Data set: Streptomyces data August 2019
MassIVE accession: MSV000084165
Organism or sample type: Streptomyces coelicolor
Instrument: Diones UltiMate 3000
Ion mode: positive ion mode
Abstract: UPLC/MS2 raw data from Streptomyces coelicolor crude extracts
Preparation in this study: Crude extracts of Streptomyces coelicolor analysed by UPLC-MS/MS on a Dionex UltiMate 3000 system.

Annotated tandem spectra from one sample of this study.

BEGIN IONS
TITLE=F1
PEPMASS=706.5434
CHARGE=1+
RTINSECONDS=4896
565.5195 100
95.0861 31 C7H11+
83.0864 26 C6H11+
109.1019 21 C8H13+
495.2669 20
57.0710 20 C4H9+
71.0865 18 C5H11+
81.0707 17 C6H9+
97.1018 15 C7H13+
551.3298 13
123.1176 12 C9H15+
85.1023 11 C6H13+
69.0711 11 C5H9+
137.1333 10 C10H17+
END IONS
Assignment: Lipid: PE 33:0 (C38H76NO8P, [M+H]+).

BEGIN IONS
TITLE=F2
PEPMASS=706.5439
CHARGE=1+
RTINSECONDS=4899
565.5194 100
95.0862 32 C7H11+
57.0710 21 C4H9+
81.0706 19 C6H9+
109.1015 19 C8H13+
83.0862 18 C6H11+
71.0865 17 C5H11+
97.1020 16 C7H13+
85.1020 12 C6H13+
123.1172 11 C9H15+
495.2655 10
69.0709 5 C5H9+
67.0552 5 C5H7+
151.1487 4 C11H19+
END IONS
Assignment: Lipid: PE 33:0 (C38H76NO8P, [M+H]+). Sum composition; the individual chains are not resolved.

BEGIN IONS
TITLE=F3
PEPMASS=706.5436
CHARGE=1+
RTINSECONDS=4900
565.5199 100
95.0862 34 C7H11+
83.0860 26 C6H11+
109.1016 22 C8H13+
71.0864 22 C5H11+
81.0706 21 C6H9+
57.0710 21 C4H9+
97.1019 19 C7H13+
69.0709 15 C5H9+
85.1020 14 C6H13+
123.1173 13 C9H15+
111.1172 11 C8H15+
137.1323 6 C10H17+
151.1491 4 C11H19+
END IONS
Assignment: PE 33:0, C38H76NO8P, [M+H]+; phosphatidylethanolamine by its class-specific fragments.

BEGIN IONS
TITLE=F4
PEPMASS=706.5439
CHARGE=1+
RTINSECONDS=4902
565.5188 100
95.0863 34 C7H11+
109.1020 24 C8H13+
83.0862 21 C6H11+
81.0707 20 C6H9+
57.0709 18 C4H9+
97.1019 16 C7H13+
71.0865 14 C5H11+
69.0709 14 C5H9+
85.1019 7 C6H13+
123.1171 6 C9H15+
111.1174 6 C8H15+
67.0553 4 C5H7+
282.2781 4
END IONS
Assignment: PE 33:0, C38H76NO8P, [M+H]+; phosphatidylethanolamine by its class-specific fragments. Sum composition; the individual chains are not resolved.

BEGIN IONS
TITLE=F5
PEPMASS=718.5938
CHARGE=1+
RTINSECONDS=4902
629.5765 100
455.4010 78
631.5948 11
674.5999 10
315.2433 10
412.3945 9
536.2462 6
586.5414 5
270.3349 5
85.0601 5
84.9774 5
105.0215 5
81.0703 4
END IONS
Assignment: Not annotated.

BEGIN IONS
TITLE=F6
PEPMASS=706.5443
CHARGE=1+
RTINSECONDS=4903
565.5190 100
83.0863 34 C6H11+
95.0861 34 C7H11+
57.0709 29 C4H9+
109.1016 27 C8H13+
71.0864 23 C5H11+
81.0707 21 C6H9+
69.0708 9 C5H9+
97.1021 8 C7H13+
85.1020 7 C6H13+
123.1175 7 C9H15+
543.6155 5
280.9705 4
412.1270 4
END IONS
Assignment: PE 33:0, C38H76NO8P, [M+H]+; phosphatidylethanolamine by its class-specific fragments.

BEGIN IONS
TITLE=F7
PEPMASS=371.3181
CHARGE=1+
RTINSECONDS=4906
147.0653 100 C6H11O4+
129.0549 92 C6H9O3+
111.0446 50 C6H7O2+
101.0603 47 C5H9O2+
71.0865 29 C5H11+
57.0710 22 C4H9+ (piece *CCCC)
55.0553 5 C4H7+
83.0498 5
END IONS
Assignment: [M+H]+, C22H42O4, CCCCC(CC)COC(=O)CCCCC(=O)OCC(CC)CCCC, Di(2-ethylhexyl) adipate [level 2]. Belongs to Fatty Acyls.

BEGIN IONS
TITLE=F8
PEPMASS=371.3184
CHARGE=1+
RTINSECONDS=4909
129.0549 100 C6H9O3+
147.0652 97 C6H11O4+
101.0603 52 C5H9O2+
111.0445 51 C6H7O2+
71.0865 30 C5H11+
57.0710 22 C4H9+ (piece *CCCC)
55.0552 5 C4H7+
83.0499 5 C5H7O+
END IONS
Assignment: Di(2-ethylhexyl) adipate, C22H42O4, [M+H]+, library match (level 2). SMILES CCCCC(CC)COC(=O)CCCCC(=O)OCC(CC)CCCC. Belongs to Lipids and lipid-like molecules > Fatty Acyls.

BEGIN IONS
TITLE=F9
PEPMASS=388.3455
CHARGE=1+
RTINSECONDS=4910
147.0652 100 C6H11O4+
129.0549 78 C6H9O3+
111.0445 31 C6H7O2+
101.0603 23 C5H9O2+
71.0865 22 C5H11+
57.0710 14 C4H9+ (piece *CCCC)
55.0552 2
END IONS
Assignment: Di(2-ethylhexyl) adipate, CCCCC(CC)COC(=O)CCCCC(=O)OCC(CC)CCCC; C22H42O4, [M+NH4]+. No standard was run. Likely class: Fatty Acyls. Confidence 0.93.
Possible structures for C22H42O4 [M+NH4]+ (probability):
  Di(2-ethylhexyl) adipate, CCCCC(CC)COC(=O)CCCCC(=O)OCC(CC)CCCC: 0.93
  none of these: 0.07

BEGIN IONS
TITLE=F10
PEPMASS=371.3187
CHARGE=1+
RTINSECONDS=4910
147.0653 100 C6H11O4+
129.0549 98 C6H9O3+
101.0603 51 C5H9O2+
111.0446 51 C6H7O2+
71.0865 30 C5H11+
57.0710 23 C4H9+ (piece *CCCC)
55.0553 6 C4H7+
83.0499 5 C5H7O+
END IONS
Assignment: C22H42O4, seen as [M+H]+. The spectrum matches Di(2-ethylhexyl) adipate, C(OC(=O)CCCCC(=O)OCC(CC)CCCC)C(CC)CCCC (MSI level 2). (Lipids and lipid-like molecules / Fatty Acyls)

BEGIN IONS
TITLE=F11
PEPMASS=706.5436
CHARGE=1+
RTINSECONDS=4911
565.5196 100
95.0862 32 C7H11+
83.0864 29 C6H11+
81.0708 26 C6H9+
57.0709 22 C4H9+
97.1019 22 C7H13+
109.1016 19 C8H13+
71.0865 19 C5H11+
123.1174 7 C9H15+
137.1325 7 C10H17+
85.1019 6 C6H13+
296.2971 5 C19H38NO+
418.5108 5
67.0551 4 C5H7+
END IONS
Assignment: PE 33:0, C38H76NO8P, [M+H]+; phosphatidylethanolamine by its class-specific fragments. Sum composition; the individual chains are not resolved.

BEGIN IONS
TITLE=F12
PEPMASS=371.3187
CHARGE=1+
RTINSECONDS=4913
129.0549 100 C6H9O3+
147.0653 100 C6H11O4+
111.0446 51 C6H7O2+
101.0603 41 C5H9O2+
71.0865 33 C5H11+
57.0710 23 C4H9+ (piece *CCCC)
55.0552 2 C4H7+
83.0500 2
END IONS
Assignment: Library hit: Di(2-ethylhexyl) adipate; C22H42O4; [M+H]+; CCCCC(CC)COC(=O)CCCCC(=O)OCC(CC)CCCC.

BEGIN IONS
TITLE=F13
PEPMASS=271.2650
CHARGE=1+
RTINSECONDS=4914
271.2632 100 C17H35O2+ precursor
57.0709 56 C4H9+
69.0709 42 C5H9+
103.0760 39 C5H11O2+
71.0865 39 C5H11+
95.0863 27 C7H11+
97.1020 16 C7H13+
83.0864 14 C6H11+
85.1022 13 C6H13+
117.0915 12 C6H13O2+
55.0553 11 C4H7+
107.0862 10 C8H11+
109.1018 10 C8H13+
137.0821 8
END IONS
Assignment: C17H35O2+; most likely C17H34O2 as [M+H]+. No structure assigned. Confidence 0.95.

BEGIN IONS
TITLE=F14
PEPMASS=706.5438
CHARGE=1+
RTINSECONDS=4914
565.5190 100
95.0861 31 C7H11+
109.1018 22 C8H13+
97.1019 22 C7H13+
83.0864 21 C6H11+
57.0709 21 C4H9+
85.1019 15 C6H13+
123.1174 10 C9H15+
81.0708 10 C6H9+
69.0710 8 C5H9+
71.0865 5 C5H11+
673.8171 5
376.8192 4
67.0553 4 C5H7+
END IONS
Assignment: Fragments are those of a phosphatidylethanolamine. Mass fits PE 33:0, C38H76NO8P, as [M+H]+.

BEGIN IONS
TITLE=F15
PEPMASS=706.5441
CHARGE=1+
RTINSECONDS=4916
565.5189 100
95.0862 27 C7H11+
83.0863 25 C6H11+
57.0709 23 C4H9+
109.1016 22 C8H13+
97.1018 22 C7H13+
81.0707 18 C6H9+
71.0864 10 C5H11+
123.1171 8 C9H15+
69.0708 7 C5H9+
85.1018 7 C6H13+
282.2807 6 C18H36NO+
548.6266 4
610.8968 4
END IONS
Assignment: Level 3: PE 33:0 | C38H76NO8P | [M+H]+.

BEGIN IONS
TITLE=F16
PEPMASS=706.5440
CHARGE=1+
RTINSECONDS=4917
565.5194 100
95.0863 25 C7H11+
71.0864 21 C5H11+
81.0708 20 C6H9+
83.0866 12 C6H11+
109.1018 11 C8H13+
97.1017 10 C7H13+
69.0709 9 C5H9+
85.1019 8 C6H13+
123.1171 8 C9H15+
57.0709 8 C4H9+
447.0244 6
142.8154 6
391.3481 6
END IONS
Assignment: [M+H]+ of PE 33:0, C38H76NO8P (rule-based lipid annotation).

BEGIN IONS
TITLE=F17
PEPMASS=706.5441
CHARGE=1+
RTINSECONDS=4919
565.5193 100
95.0862 39 C7H11+
83.0865 27 C6H11+
81.0709 26 C6H9+
57.0708 25 C4H9+
109.1014 22 C8H13+
97.1019 14 C7H13+
71.0863 10 C5H11+
350.1020 6
67.0552 6 C5H7+
349.9787 6
171.9216 5
END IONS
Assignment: PE 33:0, C38H76NO8P, [M+H]+; phosphatidylethanolamine by its class-specific fragments.

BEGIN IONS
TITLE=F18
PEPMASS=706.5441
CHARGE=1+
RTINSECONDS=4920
565.5214 100 C36H69O4+
83.0865 34 C6H11+
95.0862 32 C7H11+
71.0865 29 C5H11+
81.0708 26 C6H9+
57.0709 24 C4H9+
97.1020 23 C7H13+
109.1018 14 C8H13+
85.1021 13 C6H13+
69.0708 10 C5H9+
168.8116 6
402.2810 6
410.2141 6
282.2796 6
END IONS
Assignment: Level 3: PE 33:0 | C38H76NO8P | [M+H]+.

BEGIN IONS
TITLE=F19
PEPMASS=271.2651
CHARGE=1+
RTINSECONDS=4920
271.2632 100 C17H35O2+ precursor
57.0710 40 C4H9+
71.0865 34 C5H11+
103.0761 33 C5H11O2+
69.0710 25 C5H9+
97.1018 23 C7H13+
81.0707 10 C6H9+
85.1020 10 C6H13+
83.0862 10 C6H11+
117.0917 9 C6H13O2+
55.0551 6 C4H7+
125.0964 6 C8H13O+
62.0580 5
END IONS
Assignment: C17H35O2+; most likely C17H34O2 as [M+H]+. No structure assigned. Likely class: Fatty Acyls. Confidence 0.98.

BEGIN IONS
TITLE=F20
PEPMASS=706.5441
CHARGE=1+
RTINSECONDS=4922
565.5201 100
95.0863 45 C7H11+
57.0710 29 C4H9+
109.1018 26 C8H13+
71.0866 25 C5H11+
81.0708 22 C6H9+
97.1017 21 C7H13+
83.0865 14 C6H11+
85.1019 13 C6H13+
570.9203 7
614.4502 7
585.3973 7
137.1327 6 C10H17+
341.1745 6 C14H30O7P+
END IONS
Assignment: Lipid: PE 33:0 (C38H76NO8P, [M+H]+).

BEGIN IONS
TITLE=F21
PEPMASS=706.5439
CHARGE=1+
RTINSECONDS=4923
565.5193 100
95.0866 28 C7H11+
83.0865 28 C6H11+
57.0711 26 C4H9+
109.1021 21 C8H13+
81.0711 11 C6H9+
71.0867 8 C5H11+
656.4880 7
123.1174 7 C9H15+
85.1022 7 C6H13+
97.1021 6 C7H13+
177.8508 6
453.8269 6
169.1269 5
END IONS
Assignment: phosphatidylethanolamine; PE 33:0; C38H76NO8P; [M+H]+. Sum composition; the individual chains are not resolved.

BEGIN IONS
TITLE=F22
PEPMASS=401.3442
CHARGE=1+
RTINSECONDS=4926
109.1017 100 C8H13+
95.0863 84 C7H11+
401.3421 81 C27H45O2+ precursor
81.0707 65 C6H9+
149.1327 51 C11H17+
135.1170 50 C10H15+
121.1013 49 C9H13+
163.1482 48 C12H19+
123.1171 45 C9H15+
137.1327 40 C10H17+
107.0860 34 C8H11+
177.1643 29 C13H21+
133.1014 24 C10H13+
69.0709 23 C5H9+
END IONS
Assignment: The ion is C27H45O2+. Likely class: Steroids and steroid derivatives. Confidence 1.00.
Possible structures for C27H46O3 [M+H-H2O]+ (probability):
  3beta-Hydroxy-5beta-cholestan-26-oic acid, CC(CCCC(C)C1CCC2C3CCC4CC(O)CCC4(C)C3CCC12C)C(=O)O: 0.26
  CC(CCCC(C)C1CCC2C3CCC4CCCC(O)C4(C)C3CCC12C)C(=O)O: 0.04
  CCC1CC2C3CCC(C(C)CC(C)C(=O)O)C3(C)CCC2C2(C)CCC(O)CC12: 0.03
  none of these: 0.67

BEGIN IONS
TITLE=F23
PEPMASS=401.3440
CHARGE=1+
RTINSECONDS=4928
95.0862 100 C7H11+
401.3414 96 C27H45O2+ precursor
109.1017 91 C8H13+
81.0708 61 C6H9+
149.1327 60 C11H17+
123.1171 60 C9H15+
163.1483 53 C12H19+
135.1170 52 C10H15+
137.1328 44 C10H17+
121.1016 43 C9H13+
107.0862 33 C8H11+
133.1015 25 C10H13+
177.1640 24 C13H21+
69.0709 22 C5H9+
END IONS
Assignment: The ion is C27H45O2+. Likely class: Steroids and steroid derivatives. Confidence 1.00.
Possible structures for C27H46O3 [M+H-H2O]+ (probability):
  3beta-Hydroxy-5beta-cholestan-26-oic acid, CC(CCCC(C)C1CCC2C3CCC4CC(O)CCC4(C)C3CCC12C)C(=O)O: 0.26
  CC(CCCC(C)C1CCC2C3CCC4CCCC(O)C4(C)C3CCC12C)C(=O)O: 0.04
  CCC1CC2C3CCC(C(C)CC(C)C(=O)O)C3(C)CCC2C2(C)CCC(O)CC12: 0.03
  none of these: 0.67

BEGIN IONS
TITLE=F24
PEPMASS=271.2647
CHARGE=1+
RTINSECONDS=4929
271.2638 100 C17H35O2+ precursor
57.0710 57 C4H9+
103.0761 41 C5H11O2+
71.0865 32 C5H11+
69.0711 23 C5H9+
85.1022 22 C6H13+
117.0920 20 C6H13O2+
97.1022 9 C7H13+
81.0709 8 C6H9+
55.0554 8 C4H7+
95.0864 7 C7H11+
89.0606 7
125.0971 7 C8H13O+
83.0866 6 C6H11+
END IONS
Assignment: C17H35O2+; most likely C17H34O2 as [M+H]+. No structure assigned. Likely class: Fatty Acyls. Confidence 0.96.
Possible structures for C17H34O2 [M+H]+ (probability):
  Methyl hexadecanoate, CCCCCCCCCCCCCCCC(=O)OC: 0.37
  none of these: 0.63

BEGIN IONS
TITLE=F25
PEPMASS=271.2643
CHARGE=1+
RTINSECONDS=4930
271.2631 100 C17H35O2+ precursor
57.0710 48 C4H9+
103.0761 38 C5H11O2+
71.0865 32 C5H11+
69.0708 21 C5H9+
85.1021 20 C6H13+
83.0865 17 C6H11+
117.0913 16 C6H13O2+
81.0706 12 C6H9+
95.0861 11 C7H11+
97.1016 11 C7H13+
97.0653 8 C6H9O+
89.0607 8
135.1171 7 C10H15+
END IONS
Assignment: C17H35O2+; most likely C17H34O2 as [M+H]+. No structure assigned. Likely class: Fatty Acyls. Confidence 0.99.
Possible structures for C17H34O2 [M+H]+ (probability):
  Methyl hexadecanoate, CCCCCCCCCCCCCCCC(=O)OC: 0.38
  none of these: 0.62

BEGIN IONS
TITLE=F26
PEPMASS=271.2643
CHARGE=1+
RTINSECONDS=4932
271.2632 100 C17H35O2+ precursor
57.0710 48 C4H9+
103.0760 30 C5H11O2+
71.0865 29 C5H11+
117.0915 17 C6H13O2+
85.1020 16 C6H13+
69.0709 15 C5H9+
83.0864 14 C6H11+
97.1019 11 C7H13+
55.0553 9 C4H7+
131.1069 7 C7H15O2+
81.0707 6 C6H9+
97.0656 6 C6H9O+
95.0863 6 C7H11+
END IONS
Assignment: C17H35O2+; most likely C17H34O2 as [M+H]+. No structure assigned. Likely class: Fatty Acyls. Confidence 0.99.
Possible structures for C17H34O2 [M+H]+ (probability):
  Methyl hexadecanoate, CCCCCCCCCCCCCCCC(=O)OC: 0.38
  none of these: 0.62

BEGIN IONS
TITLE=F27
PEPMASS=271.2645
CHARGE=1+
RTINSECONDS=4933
271.2632 100 C17H35O2+ precursor
57.0710 49 C4H9+
103.0760 33 C5H11O2+
71.0865 31 C5H11+
117.0915 18 C6H13O2+
69.0709 17 C5H9+
85.1020 16 C6H13+
83.0863 16 C6H11+
97.1018 11 C7H13+
55.0553 9 C4H7+
95.0862 8 C7H11+
81.0708 7 C6H9+
135.1171 6 C10H15+
131.1070 6 C7H15O2+
END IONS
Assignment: The ion is C17H35O2+. Likely class: Fatty Acyls. Confidence 1.00.

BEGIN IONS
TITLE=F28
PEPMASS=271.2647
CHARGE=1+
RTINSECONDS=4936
271.2632 100 C17H35O2+ precursor
57.0710 47 C4H9+
103.0760 31 C5H11O2+
71.0865 26 C5H11+
69.0709 16 C5H9+
85.1020 16 C6H13+
117.0914 16 C6H13O2+
83.0864 15 C6H11+
97.1018 11 C7H13+
55.0554 8 C4H7+
95.0863 7 C7H11+
81.0708 6 C6H9+
131.1067 6 C7H15O2+
135.1170 5 C10H15+
END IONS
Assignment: C17H35O2+; most likely C17H34O2 as [M+H]+. No structure assigned. Likely class: Fatty Acyls. Confidence 0.99.
Possible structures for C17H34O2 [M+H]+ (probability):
  Methyl hexadecanoate, CCCCCCCCCCCCCCCC(=O)OC: 0.38
  none of these: 0.62

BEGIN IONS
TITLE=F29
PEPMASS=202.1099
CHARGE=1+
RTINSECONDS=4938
161.0823 100 C8H9N4+ (C2H3N lost)
202.1087 33 C10H12N5+ precursor
179.0929 14
120.0561 13 C6H6N3+ (C4H6N2 lost)
79.0299 5 C4H3N2+
134.0715 4 C7H8N3+ (C3H4N2 lost)
162.0902 4
175.0979 3
93.0454 3
121.0638 2
END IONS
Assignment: The ion is C10H12N5+. Confidence 0.99.

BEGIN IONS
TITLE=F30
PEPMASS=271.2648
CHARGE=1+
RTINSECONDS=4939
271.2632 100 C17H35O2+ precursor
57.0710 43 C4H9+
103.0759 32 C5H11O2+
71.0865 27 C5H11+
69.0709 16 C5H9+
117.0915 16 C6H13O2+
83.0864 13 C6H11+
85.1019 12 C6H13+
97.1019 11 C7H13+
95.0863 9 C7H11+
55.0553 8 C4H7+
131.1071 5 C7H15O2+
89.0603 5
139.1120 5 C9H15O+
END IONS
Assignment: C17H35O2+; most likely C17H34O2 as [M+H]+. No structure assigned. Likely class: Fatty Acyls. Confidence 0.99.
Possible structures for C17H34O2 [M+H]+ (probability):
  Methyl hexadecanoate, CCCCCCCCCCCCCCCC(=O)OC: 0.38
  none of these: 0.62

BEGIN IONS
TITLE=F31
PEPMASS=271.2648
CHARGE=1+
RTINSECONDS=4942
271.2632 100 C17H35O2+ precursor
57.0710 46 C4H9+
103.0760 31 C5H11O2+
71.0865 30 C5H11+
117.0915 19 C6H13O2+
69.0709 17 C5H9+
85.1020 16 C6H13+
83.0864 15 C6H11+
95.0863 9 C7H11+
55.0553 9 C4H7+
97.1020 9 C7H13+
81.0707 7 C6H9+
121.1017 5 C9H13+
131.1070 5 C7H15O2+
END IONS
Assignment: C17H35O2+; most likely C17H34O2 as [M+H]+. No structure assigned. Likely class: Fatty Acyls. Confidence 0.99.
Possible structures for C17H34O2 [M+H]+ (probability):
  Methyl hexadecanoate, CCCCCCCCCCCCCCCC(=O)OC: 0.38
  none of these: 0.62

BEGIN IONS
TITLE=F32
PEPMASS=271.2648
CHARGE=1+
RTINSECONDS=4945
271.2632 100 C17H35O2+ precursor
57.0710 47 C4H9+
103.0759 37 C5H11O2+
71.0865 29 C5H11+
117.0914 20 C6H13O2+
69.0708 19 C5H9+
83.0864 17 C6H11+
85.1021 16 C6H13+
97.1019 11 C7H13+
55.0554 10 C4H7+
95.0862 9 C7H11+
81.0708 8 C6H9+
131.1070 6 C7H15O2+
125.0965 5 C8H13O+
END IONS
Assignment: C17H35O2+; most likely C17H34O2 as [M+H]+. No structure assigned. Confidence 0.99.
Possible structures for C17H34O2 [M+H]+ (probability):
  Methyl hexadecanoate, CCCCCCCCCCCCCCCC(=O)OC: 0.38
  none of these: 0.62

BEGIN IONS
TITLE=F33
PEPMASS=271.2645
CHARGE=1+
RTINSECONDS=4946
271.2632 100 C17H35O2+ precursor
57.0710 48 C4H9+
103.0760 34 C5H11O2+
71.0865 29 C5H11+
69.0709 19 C5H9+
83.0863 17 C6H11+
117.0915 15 C6H13O2+
85.1020 14 C6H13+
97.1018 12 C7H13+
55.0553 9 C4H7+
81.0708 7 C6H9+
95.0861 7 C7H11+
121.1017 7 C9H13+
131.1069 5 C7H15O2+
END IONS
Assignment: C17H35O2+; most likely C17H34O2 as [M+H]+. No structure assigned. Confidence 0.99.
Possible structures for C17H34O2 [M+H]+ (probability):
  Methyl hexadecanoate, CCCCCCCCCCCCCCCC(=O)OC: 0.38
  none of these: 0.62
